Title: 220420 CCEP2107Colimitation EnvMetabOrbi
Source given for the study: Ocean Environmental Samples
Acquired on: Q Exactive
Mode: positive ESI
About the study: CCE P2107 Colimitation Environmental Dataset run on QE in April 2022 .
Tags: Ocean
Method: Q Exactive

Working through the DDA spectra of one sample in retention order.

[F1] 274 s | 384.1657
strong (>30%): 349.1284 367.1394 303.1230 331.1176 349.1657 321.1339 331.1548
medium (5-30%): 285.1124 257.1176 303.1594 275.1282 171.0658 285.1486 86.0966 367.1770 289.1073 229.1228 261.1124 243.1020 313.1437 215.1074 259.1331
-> The ion is C18H26NO8+.
Fragment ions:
  367.1394 = C18H23O8+ (NH3 lost)
  349.1284 = C18H21O7+ (H2O + NH3 lost)
  331.1176 = C18H19O6+ (2 H2O + NH3 lost)
  321.1339 = C17H21O6+ (CH5NO2 lost)
  303.1230 = C17H19O5+ (CH7NO3 lost)
  289.1073 = C16H17O5+ (C2H9NO3 lost)
  285.1124 = C17H17O4+ (CH9NO4 lost)
  275.1282 = C16H19O4+
  261.1124 = C15H17O4+
  259.1331 = C16H19O3+
  257.1176 = C16H17O3+
  243.1020 = C15H15O3+
  229.1228 = C15H17O2+
  215.1074 = C14H15O2+
  171.0658 = C8H11O4+

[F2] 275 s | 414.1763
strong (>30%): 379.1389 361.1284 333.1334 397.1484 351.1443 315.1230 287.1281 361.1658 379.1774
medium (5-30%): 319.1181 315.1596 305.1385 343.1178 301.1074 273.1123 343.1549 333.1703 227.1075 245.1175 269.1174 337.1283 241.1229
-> C19H28NO9+; most likely C19H24O9 as [M+NH4]+. No structure assigned.
Fragment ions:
  379.1389 = C19H23O8+ (H2O + NH3 lost)
  361.1284 = C19H21O7+ (2 H2O + NH3 lost)
  351.1443 = C18H23O7+ (CH5NO2 lost)
  343.1178 = C19H19O6+ (H9NO3 lost)
  337.1283 = C17H21O7+ (C2H7NO2 lost)
  333.1334 = C18H21O6+ (CH7NO3 lost)
  319.1181 = C17H19O6+ (C2H9NO3 lost)
  315.1230 = C18H19O5+ (CH9NO4 lost)
  305.1385 = C17H21O5+
  301.1074 = C17H17O5+
  287.1281 = C17H19O4+
  273.1123 = C16H17O4+
  269.1174 = C17H17O3+
  245.1175 = C15H17O3+
  241.1229 = C16H17O2+
  227.1075 = C15H15O2+

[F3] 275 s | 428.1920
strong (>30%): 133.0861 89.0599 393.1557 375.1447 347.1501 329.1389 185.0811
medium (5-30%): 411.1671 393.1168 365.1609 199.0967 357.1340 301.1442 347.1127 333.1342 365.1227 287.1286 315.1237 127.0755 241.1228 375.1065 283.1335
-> C20H30NO9+; most likely C20H26O9 as [M+NH4]+. No structure assigned.
Fragment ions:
  393.1557 = C20H25O8+ (H2O + NH3 lost)
  375.1447 = C20H23O7+ (2 H2O + NH3 lost)
  365.1609 = C19H25O7+ (CH5NO2 lost)
  365.1227 = C18H21O8+ (C2H9NO lost)
  357.1340 = C20H21O6+ (H9NO3 lost)
  347.1501 = C19H23O6+ (CH7NO3 lost)
  347.1127 = C18H19O7+ (C2H11NO2 lost)
  333.1342 = C18H21O6+ (C2H9NO3 lost)
  329.1389 = C19H21O5+ (CH9NO4 lost)
  315.1237 = C18H19O5+
  301.1442 = C18H21O4+
  287.1286 = C17H19O4+
  283.1335 = C18H19O3+
  199.0967 = C10H15O4+
  185.0811 = C9H13O4+
  133.0861 = C6H13O3+
  127.0755 = C7H11O2+
  89.0599 = C4H9O2+

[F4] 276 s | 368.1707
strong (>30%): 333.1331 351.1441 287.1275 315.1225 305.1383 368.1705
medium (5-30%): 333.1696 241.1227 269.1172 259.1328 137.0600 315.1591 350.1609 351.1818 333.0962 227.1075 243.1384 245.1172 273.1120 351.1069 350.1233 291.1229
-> The ion is C18H26NO7+.
Fragment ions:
  368.1705 = C18H26NO7+ precursor
  351.1441 = C18H23O7+ (NH3 lost)
  350.1609 = C18H24NO6+ (H2O lost)
  333.1331 = C18H21O6+ (H2O + NH3 lost)
  315.1225 = C18H19O5+ (2 H2O + NH3 lost)
  305.1383 = C17H21O5+ (CH5NO2 lost)
  291.1229 = C16H19O5+ (C2H7NO2 lost)
  287.1275 = C17H19O4+ (CH7NO3 lost)
  273.1120 = C16H17O4+ (C2H9NO3 lost)
  269.1172 = C17H17O3+ (CH9NO4 lost)
  259.1328 = C16H19O3+
  245.1172 = C15H17O3+
  243.1384 = C16H19O2+
  241.1227 = C16H17O2+
  227.1075 = C15H15O2+
  137.0600 = C8H9O2+

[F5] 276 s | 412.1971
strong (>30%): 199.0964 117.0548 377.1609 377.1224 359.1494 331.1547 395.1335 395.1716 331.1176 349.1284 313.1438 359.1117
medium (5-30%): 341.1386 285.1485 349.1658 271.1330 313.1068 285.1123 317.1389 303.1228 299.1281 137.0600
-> C20H30NO8+; most likely C20H26O8 as [M+NH4]+. No structure assigned.
Fragment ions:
  395.1716 = C20H27O8+ (NH3 lost)
  377.1609 = C20H25O7+ (H2O + NH3 lost)
  359.1494 = C20H23O6+ (2 H2O + NH3 lost)
  349.1658 = C19H25O6+ (CH5NO2 lost)
  349.1284 = C18H21O7+ (C2H9NO lost)
  341.1386 = C20H21O5+ (H9NO3 lost)
  331.1547 = C19H23O5+ (CH7NO3 lost)
  331.1176 = C18H19O6+ (C2H11NO2 lost)
  317.1389 = C18H21O5+ (C2H9NO3 lost)
  313.1438 = C19H21O4+ (CH9NO4 lost)
  313.1068 = C18H17O5+ (C2H13NO3 lost)
  303.1228 = C17H19O5+
  299.1281 = C18H19O4+
  285.1485 = C18H21O3+
  285.1123 = C17H17O4+
  271.1330 = C17H19O3+
  199.0964 = C10H15O4+
  137.0600 = C8H9O2+
  117.0548 = C5H9O3+

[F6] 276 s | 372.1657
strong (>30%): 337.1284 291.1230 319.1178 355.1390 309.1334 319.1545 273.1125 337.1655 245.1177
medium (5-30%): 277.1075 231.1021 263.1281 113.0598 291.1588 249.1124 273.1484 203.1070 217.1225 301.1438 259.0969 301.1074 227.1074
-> C17H26NO8+; most likely C17H22O8 as [M+NH4]+. No structure assigned.
Fragment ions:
  355.1390 = C17H23O8+ (NH3 lost)
  337.1284 = C17H21O7+ (H2O + NH3 lost)
  319.1178 = C17H19O6+ (2 H2O + NH3 lost)
  309.1334 = C16H21O6+ (CH5NO2 lost)
  301.1074 = C17H17O5+ (H9NO3 lost)
  291.1230 = C16H19O5+ (CH7NO3 lost)
  277.1075 = C15H17O5+ (C2H9NO3 lost)
  273.1125 = C16H17O4+ (CH9NO4 lost)
  263.1281 = C15H19O4+
  259.0969 = C15H15O4+
  249.1124 = C14H17O4+
  245.1177 = C15H17O3+
  231.1021 = C14H15O3+
  227.1074 = C15H15O2+
  217.1225 = C14H17O2+
  203.1070 = C13H15O2+
  113.0598 = C6H9O2+

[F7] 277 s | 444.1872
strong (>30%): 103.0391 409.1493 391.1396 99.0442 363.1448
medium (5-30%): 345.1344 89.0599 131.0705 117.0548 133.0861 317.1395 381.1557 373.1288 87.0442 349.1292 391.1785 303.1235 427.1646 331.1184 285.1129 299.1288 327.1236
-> C20H30NO10+; most likely C20H26O10 as [M+NH4]+. No structure assigned.
Fragment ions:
  409.1493 = C20H25O9+ (H2O + NH3 lost)
  391.1396 = C20H23O8+ (2 H2O + NH3 lost)
  381.1557 = C19H25O8+ (CH5NO2 lost)
  373.1288 = C20H21O7+ (H9NO3 lost)
  363.1448 = C19H23O7+ (CH7NO3 lost)
  349.1292 = C18H21O7+ (C2H9NO3 lost)
  345.1344 = C19H21O6+ (CH9NO4 lost)
  331.1184 = C18H19O6+
  327.1236 = C19H19O5+
  317.1395 = C18H21O5+
  303.1235 = C17H19O5+
  299.1288 = C18H19O4+
  285.1129 = C17H17O4+
  133.0861 = C6H13O3+
  131.0705 = C6H11O3+
  117.0548 = C5H9O3+
  103.0391 = C4H7O3+
  99.0442 = C5H7O2+
  89.0599 = C4H9O2+
  87.0442 = C4H7O2+

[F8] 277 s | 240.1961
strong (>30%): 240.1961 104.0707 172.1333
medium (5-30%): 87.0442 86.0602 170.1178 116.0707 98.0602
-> The ion is C14H26NO2+.
Fragment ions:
  240.1961 = C14H26NO2+ precursor
  172.1333 = C9H18NO2+ (C5H8 lost)
  170.1178 = C9H16NO2+ (C5H10 lost)
  116.0707 = C5H10NO2+
  104.0707 = C4H10NO2+
  98.0602 = C5H8NO+
  87.0442 = C4H7O2+
  86.0602 = C4H8NO+

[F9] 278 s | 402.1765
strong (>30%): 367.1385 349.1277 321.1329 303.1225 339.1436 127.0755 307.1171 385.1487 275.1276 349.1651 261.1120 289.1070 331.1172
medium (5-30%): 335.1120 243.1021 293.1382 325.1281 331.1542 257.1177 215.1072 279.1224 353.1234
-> C18H28NO9+; most likely C18H24O9 as [M+NH4]+. No structure assigned.
Fragment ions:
  385.1487 = C18H25O9+ (NH3 lost)
  367.1385 = C18H23O8+ (H2O + NH3 lost)
  353.1234 = C17H21O8+ (CH7NO lost)
  349.1277 = C18H21O7+ (2 H2O + NH3 lost)
  339.1436 = C17H23O7+ (CH5NO2 lost)
  335.1120 = C17H19O7+ (CH9NO2 lost)
  331.1172 = C18H19O6+ (H9NO3 lost)
  325.1281 = C16H21O7+ (C2H7NO2 lost)
  321.1329 = C17H21O6+ (CH7NO3 lost)
  307.1171 = C16H19O6+ (C2H9NO3 lost)
  303.1225 = C17H19O5+ (CH9NO4 lost)
  293.1382 = C16H21O5+
  289.1070 = C16H17O5+
  279.1224 = C15H19O5+
  275.1276 = C16H19O4+
  261.1120 = C15H17O4+
  257.1177 = C16H17O3+
  243.1021 = C15H15O3+
  215.1072 = C14H15O2+
  127.0755 = C7H11O2+

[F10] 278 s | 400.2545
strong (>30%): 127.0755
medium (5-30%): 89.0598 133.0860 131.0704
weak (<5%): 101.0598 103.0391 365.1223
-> C17H38NO9+; most likely C17H34O9 as [M+NH4]+. No structure assigned.
Fragment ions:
  133.0860 = C6H13O3+
  131.0704 = C6H11O3+
  127.0755 = C7H11O2+
  103.0391 = C4H7O3+
  101.0598 = C5H9O2+
  89.0598 = C4H9O2+

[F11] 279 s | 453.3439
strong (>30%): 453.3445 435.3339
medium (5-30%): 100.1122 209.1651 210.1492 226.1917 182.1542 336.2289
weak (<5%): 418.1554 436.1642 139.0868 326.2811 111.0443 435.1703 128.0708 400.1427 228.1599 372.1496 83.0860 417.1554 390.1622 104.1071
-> The ion is C24H45N4O4+. Class: Lactams.
Fragment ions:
  453.3445 = C24H45N4O4+ precursor
  435.3339 = C24H43N4O3+ (H2O lost)
  336.2289 = C18H30N3O3+
  326.2811 = C18H36N3O2+
  228.1599 = C12H22NO3+
  226.1917 = C12H24N3O+
  210.1492 = C12H20NO2+
  209.1651 = C12H21N2O+
  182.1542 = C11H20NO+
  139.0868 = C7H11N2O+
  128.0708 = C6H10NO2+
  111.0443 = C6H7O2+
  104.1071 = C5H14NO+
  100.1122 = C6H14N+
  83.0860 = C6H11+

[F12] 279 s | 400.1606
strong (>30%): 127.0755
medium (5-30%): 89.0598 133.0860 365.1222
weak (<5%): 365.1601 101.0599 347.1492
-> C18H26NO9+; most likely C18H22O9 as [M+NH4]+. No structure assigned.
Fragment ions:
  133.0860 = C6H13O3+
  127.0755 = C7H11O2+
  101.0599 = C5H9O2+
  89.0598 = C4H9O2+
